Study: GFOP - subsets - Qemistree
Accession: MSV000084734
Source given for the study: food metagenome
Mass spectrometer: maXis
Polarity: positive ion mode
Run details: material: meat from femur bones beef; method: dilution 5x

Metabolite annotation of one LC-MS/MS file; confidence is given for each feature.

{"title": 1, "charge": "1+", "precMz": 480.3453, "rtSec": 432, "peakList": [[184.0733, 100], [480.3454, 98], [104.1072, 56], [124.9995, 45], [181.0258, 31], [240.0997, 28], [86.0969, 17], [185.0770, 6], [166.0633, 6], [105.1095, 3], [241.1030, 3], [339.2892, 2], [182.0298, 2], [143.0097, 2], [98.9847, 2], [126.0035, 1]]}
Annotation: Ion formula C24H51NO6P+; adduct and structure open.
Assigned peaks: 480.3454 C24H51NO6P+ precursor | 240.0997 C8H19NO5P+ | 184.0733 C5H15NO4P+ | 181.0258 C5H10O5P+ | 166.0633 C5H13NO3P+ | 124.9995 C2H6O4P+ | 104.1072 C5H14NO+ | 86.0969 C5H12N+

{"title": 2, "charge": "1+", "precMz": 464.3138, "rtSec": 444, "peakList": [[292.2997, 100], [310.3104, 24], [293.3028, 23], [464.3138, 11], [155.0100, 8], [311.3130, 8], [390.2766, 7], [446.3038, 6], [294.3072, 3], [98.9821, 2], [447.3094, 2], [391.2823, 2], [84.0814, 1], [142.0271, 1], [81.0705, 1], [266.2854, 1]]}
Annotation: C23H47NO6P+; most likely C23H46NO6P as [M+H]+. No structure assigned. Class: Glycerophospholipids.
Assigned peaks: 464.3138 C23H47NO6P+ precursor | 446.3038 C23H45NO5P+ | 390.2766 C20H41NO4P+ | 310.3104 C20H40NO+ | 292.2997 C20H38N+ | 155.0100 C3H8O5P+
Ranked candidates for C23H46NO6P [M+H]+: CCCCCC=CCC=CCCCCCCCCNCCOP(=O)(O)OCC(O)CO (in silico), p=14% | something else, p=86%

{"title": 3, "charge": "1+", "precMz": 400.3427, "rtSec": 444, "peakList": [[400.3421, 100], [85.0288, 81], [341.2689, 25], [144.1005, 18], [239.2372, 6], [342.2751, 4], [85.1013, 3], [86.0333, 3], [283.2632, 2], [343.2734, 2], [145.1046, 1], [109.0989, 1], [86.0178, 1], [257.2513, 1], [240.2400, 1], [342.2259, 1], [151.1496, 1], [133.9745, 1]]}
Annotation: acylcarnitine; CAR 16:0; C23H45NO4; [M+H]+.
Assigned peaks: 400.3421 C23H46NO4+ precursor | 341.2689 C20H37O4+ | 239.2372 C16H31O+ | 85.0288 C4H5O2+

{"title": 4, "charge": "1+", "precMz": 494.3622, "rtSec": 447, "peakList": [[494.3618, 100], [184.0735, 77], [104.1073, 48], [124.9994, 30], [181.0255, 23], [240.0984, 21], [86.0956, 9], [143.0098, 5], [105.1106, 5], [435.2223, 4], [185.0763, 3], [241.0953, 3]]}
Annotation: C25H53NO6P+; most likely C25H52NO6P as [M+H]+. No structure assigned. Class: Glycerophospholipids.
Assigned peaks: 494.3618 C25H53NO6P+ precursor | 184.0735 C5H15NO4P+ | 181.0255 C5H10O5P+ | 143.0098 C2H8O5P+ | 124.9994 C2H6O4P+ | 104.1073 C5H14NO+ | 86.0956 C5H12N+

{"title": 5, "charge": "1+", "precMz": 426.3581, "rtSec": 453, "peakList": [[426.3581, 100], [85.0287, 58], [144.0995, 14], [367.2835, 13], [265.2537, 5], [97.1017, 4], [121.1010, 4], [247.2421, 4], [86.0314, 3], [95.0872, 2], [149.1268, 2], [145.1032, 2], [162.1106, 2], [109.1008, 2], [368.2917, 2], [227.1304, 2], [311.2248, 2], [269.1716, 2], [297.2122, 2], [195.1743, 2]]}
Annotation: Tentative: CAR 18:1 (C25H47NO4, [M+H]+).
Assigned peaks: 426.3581 C25H48NO4+ precursor | 367.2835 C22H39O4+ | 265.2537 C18H33O+ | 247.2421 C18H31+ | 109.1008 C8H13+ | 85.0287 C4H5O2+

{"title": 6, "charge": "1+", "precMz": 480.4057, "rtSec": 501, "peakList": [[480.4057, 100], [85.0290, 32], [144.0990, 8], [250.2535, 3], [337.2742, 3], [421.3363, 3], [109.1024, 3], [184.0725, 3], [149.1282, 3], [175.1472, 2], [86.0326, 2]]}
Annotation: Ion formula C29H54NO4+; adduct and structure open.
Assigned peaks: 480.4057 C29H54NO4+ precursor | 337.2742 C21H37O3+ | 250.2535 C17H32N+ | 85.0290 C4H5O2+

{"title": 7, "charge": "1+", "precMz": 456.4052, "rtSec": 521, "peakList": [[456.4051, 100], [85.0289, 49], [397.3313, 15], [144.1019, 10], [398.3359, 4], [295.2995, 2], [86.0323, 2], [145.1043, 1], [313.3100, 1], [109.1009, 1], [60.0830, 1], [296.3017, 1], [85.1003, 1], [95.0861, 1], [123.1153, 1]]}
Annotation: [M+H]+ of CAR 20:0, C27H53NO4 (rule-based lipid annotation). The spectrum gives chain length, not branching or attachment site.
Assigned peaks: 456.4051 C27H54NO4+ precursor | 397.3313 C24H45O4+ | 295.2995 C20H39O+ | 144.1019 C7H14NO2+ | 85.0289 C4H5O2+

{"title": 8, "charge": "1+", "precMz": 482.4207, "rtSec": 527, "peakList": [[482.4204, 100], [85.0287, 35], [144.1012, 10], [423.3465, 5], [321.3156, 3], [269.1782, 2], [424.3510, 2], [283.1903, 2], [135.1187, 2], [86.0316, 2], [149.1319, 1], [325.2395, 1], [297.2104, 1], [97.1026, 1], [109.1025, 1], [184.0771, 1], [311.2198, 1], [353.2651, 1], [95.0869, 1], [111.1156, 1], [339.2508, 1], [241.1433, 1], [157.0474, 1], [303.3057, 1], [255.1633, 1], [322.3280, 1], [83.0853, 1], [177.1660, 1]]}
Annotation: Lipid: CAR 22:1 (C29H55NO4, [M+H]+). Double-bond position and branching are not determined.
Assigned peaks: 482.4204 C29H56NO4+ precursor | 423.3465 C26H47O4+ | 321.3156 C22H41O+ | 283.1903 C16H27O4+ | 144.1012 C7H14NO2+ | 85.0287 C4H5O2+

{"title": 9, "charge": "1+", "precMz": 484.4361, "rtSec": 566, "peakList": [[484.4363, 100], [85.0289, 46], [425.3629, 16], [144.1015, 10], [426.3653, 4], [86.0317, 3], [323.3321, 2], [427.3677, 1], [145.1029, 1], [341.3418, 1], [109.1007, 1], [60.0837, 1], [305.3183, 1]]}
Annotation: Lipid: CAR 22:0 (C29H57NO4, [M+H]+).
Assigned peaks: 484.4363 C29H58NO4+ precursor | 425.3629 C26H49O4+ | 323.3321 C22H43O+ | 144.1015 C7H14NO2+ | 85.0289 C4H5O2+

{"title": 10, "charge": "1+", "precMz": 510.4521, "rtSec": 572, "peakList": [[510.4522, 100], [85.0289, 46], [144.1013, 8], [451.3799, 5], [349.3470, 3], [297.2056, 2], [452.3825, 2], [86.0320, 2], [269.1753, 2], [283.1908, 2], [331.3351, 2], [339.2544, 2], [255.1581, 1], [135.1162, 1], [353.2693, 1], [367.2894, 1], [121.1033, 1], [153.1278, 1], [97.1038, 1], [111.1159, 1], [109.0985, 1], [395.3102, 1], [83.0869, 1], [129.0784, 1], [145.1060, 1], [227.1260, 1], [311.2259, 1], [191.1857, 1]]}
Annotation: acylcarnitine; CAR 24:1; C31H59NO4; [M+H]+. The chain is known only by its carbons and double bonds.
Assigned peaks: 510.4522 C31H60NO4+ precursor | 451.3799 C28H51O4+ | 349.3470 C24H45O+ | 297.2056 C17H29O4+ | 144.1013 C7H14NO2+ | 85.0289 C4H5O2+

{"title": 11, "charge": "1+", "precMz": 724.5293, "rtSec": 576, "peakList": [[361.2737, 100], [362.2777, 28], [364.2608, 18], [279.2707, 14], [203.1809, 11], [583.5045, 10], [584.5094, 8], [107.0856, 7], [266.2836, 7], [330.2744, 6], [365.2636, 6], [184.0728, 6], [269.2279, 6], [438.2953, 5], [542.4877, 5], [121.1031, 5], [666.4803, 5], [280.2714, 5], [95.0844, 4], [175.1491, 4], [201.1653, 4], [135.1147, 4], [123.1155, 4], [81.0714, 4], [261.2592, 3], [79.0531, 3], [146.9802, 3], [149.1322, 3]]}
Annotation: Ion formula C41H75NO7P+; adduct and structure open. Class: Glycerophospholipids.
Assigned peaks: 364.2608 C18H39NO4P+ | 361.2737 C23H37O3+ | 266.2836 C18H36N+ | 184.0728 C5H15NO4P+ | 175.1491 C13H19+ | 107.0856 C8H11+

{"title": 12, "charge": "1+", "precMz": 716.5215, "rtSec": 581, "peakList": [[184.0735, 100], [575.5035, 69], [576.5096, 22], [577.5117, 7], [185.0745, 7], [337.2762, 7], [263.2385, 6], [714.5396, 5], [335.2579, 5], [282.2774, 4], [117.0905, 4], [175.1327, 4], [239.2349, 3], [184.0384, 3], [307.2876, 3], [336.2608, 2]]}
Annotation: Ion formula C39H75NO8P+; adduct and structure open.
Assigned peaks: 575.5035 C37H67O4+ | 335.2579 C21H35O3+ | 184.0735 C5H15NO4P+

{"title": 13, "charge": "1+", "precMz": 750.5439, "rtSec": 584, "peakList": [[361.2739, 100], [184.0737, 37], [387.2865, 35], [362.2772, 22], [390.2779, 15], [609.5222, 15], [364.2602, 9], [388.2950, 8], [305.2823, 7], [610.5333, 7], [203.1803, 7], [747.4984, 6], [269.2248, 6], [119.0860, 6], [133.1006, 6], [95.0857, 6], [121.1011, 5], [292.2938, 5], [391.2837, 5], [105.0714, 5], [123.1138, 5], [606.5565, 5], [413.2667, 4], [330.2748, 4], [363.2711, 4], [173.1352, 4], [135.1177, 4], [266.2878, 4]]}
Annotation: Ion formula C43H77NO7P+; adduct and structure open. Class: Glycerophospholipids.
Assigned peaks: 610.5333 C37H73NO3P+ | 413.2667 C19H42O7P+ | 390.2779 C20H41NO4P+ | 364.2602 C18H39NO4P+ | 361.2739 C23H37O3+ | 203.1803 C15H23+ | 184.0737 C5H15NO4P+ | 133.1006 C10H13+ | 121.1011 C9H13+ | 119.0860 C9H11+ | 95.0857 C7H11+

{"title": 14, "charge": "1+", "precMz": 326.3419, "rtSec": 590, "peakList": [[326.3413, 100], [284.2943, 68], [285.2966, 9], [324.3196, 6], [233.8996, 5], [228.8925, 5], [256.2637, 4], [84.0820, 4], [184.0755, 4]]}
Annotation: C21H44NO+; most likely C21H43NO as [M+H]+. No structure assigned.
Assigned peaks: 326.3413 C21H44NO+ precursor | 284.2943 C18H38NO+ | 256.2637 C16H34NO+
Ranked candidates for C21H43NO [M+H]+: N-propan-2-yloctadecanamide, CCCCCCCCCCCCCCCCCC(=O)NC(C)C, p=33% | 16-methyl-N-propan-2-ylheptadecanamide, CC(C)CCCCCCCCCCCCCCC(=O)NC(C)C, p=3% | something else, p=64%

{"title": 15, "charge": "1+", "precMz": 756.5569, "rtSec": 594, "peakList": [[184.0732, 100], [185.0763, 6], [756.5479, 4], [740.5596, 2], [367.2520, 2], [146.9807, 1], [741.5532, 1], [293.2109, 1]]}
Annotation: phosphatidylcholine; PC 34:3; C42H78NO8P; [M+H]+. Sum composition; the individual chains are not resolved.
Assigned peaks: 756.5479 C42H79NO8P+ precursor | 184.0732 C5H15NO4P+

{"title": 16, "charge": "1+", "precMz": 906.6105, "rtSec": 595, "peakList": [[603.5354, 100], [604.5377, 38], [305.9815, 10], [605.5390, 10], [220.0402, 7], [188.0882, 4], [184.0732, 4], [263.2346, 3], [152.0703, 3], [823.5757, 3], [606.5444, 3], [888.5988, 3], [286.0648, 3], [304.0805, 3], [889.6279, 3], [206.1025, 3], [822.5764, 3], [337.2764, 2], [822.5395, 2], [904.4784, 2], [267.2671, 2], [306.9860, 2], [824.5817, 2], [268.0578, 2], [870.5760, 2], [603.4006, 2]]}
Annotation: Ion formula C47H89NO13P+; adduct and structure open. Class: Glycerophospholipids.
Assigned peaks: 603.5354 C39H71O4+

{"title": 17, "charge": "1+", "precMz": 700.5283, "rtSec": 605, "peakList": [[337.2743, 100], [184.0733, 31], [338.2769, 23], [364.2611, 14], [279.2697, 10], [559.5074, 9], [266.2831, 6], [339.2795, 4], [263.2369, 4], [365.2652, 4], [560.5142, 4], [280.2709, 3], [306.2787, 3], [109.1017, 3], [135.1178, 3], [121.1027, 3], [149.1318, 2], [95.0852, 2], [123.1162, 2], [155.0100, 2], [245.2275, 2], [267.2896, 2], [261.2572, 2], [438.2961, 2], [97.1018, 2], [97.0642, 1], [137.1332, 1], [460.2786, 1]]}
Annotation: Ion formula C39H75NO7P+; adduct and structure open.
Assigned peaks: 559.5074 C37H67O3+ | 364.2611 C18H39NO4P+ | 337.2743 C21H37O3+ | 184.0733 C5H15NO4P+

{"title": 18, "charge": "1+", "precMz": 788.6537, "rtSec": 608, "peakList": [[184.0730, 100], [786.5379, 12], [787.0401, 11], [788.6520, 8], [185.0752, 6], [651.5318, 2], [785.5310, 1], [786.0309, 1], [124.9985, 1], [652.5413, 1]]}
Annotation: [M+H]+ of PC O-37:1, C45H90NO7P (rule-based lipid annotation).
Assigned peaks: 788.6520 C45H91NO7P+ precursor | 184.0730 C5H15NO4P+

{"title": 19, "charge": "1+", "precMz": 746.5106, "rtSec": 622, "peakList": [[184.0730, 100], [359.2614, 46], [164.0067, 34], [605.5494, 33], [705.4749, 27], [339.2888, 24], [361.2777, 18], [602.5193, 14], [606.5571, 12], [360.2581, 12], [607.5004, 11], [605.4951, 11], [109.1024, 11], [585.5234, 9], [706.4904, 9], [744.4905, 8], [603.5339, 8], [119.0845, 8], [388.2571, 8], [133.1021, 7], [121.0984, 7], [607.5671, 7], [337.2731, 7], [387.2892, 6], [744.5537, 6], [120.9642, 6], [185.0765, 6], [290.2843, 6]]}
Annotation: Formula only (level 4): ion C43H73NO7P+; adduct uncertain.
Assigned peaks: 705.4749 C40H68NO7P+• | 605.4951 C41H65O3+ | 603.5339 C39H71O4+ | 585.5234 C39H69O3+ | 387.2892 C25H39O3+ | 361.2777 C26H35N+• | 359.2614 C26H33N+• | 339.2888 C21H39O3+ | 337.2731 C21H37O3+ | 290.2843 C20H36N+ | 184.0730 C5H15NO4P+ | 133.1021 C10H13+

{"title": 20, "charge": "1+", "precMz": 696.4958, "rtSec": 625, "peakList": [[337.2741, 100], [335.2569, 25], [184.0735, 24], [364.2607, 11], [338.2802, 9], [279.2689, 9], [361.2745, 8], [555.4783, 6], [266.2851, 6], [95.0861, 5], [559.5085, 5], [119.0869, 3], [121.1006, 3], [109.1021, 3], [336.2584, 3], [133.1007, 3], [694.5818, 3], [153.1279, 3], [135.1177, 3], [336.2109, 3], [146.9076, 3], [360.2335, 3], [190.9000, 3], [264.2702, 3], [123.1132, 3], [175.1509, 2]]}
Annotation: Ion formula C39H71NO7P+; adduct and structure open. Class: Glycerophospholipids.
Assigned peaks: 559.5085 C37H67O3+ | 555.4783 C37H63O3+ | 364.2607 C18H39NO4P+ | 361.2745 C23H37O3+ | 337.2741 C21H37O3+ | 279.2689 C19H35O+ | 266.2851 C18H36N+ | 184.0735 C5H15NO4P+ | 95.0861 C7H11+
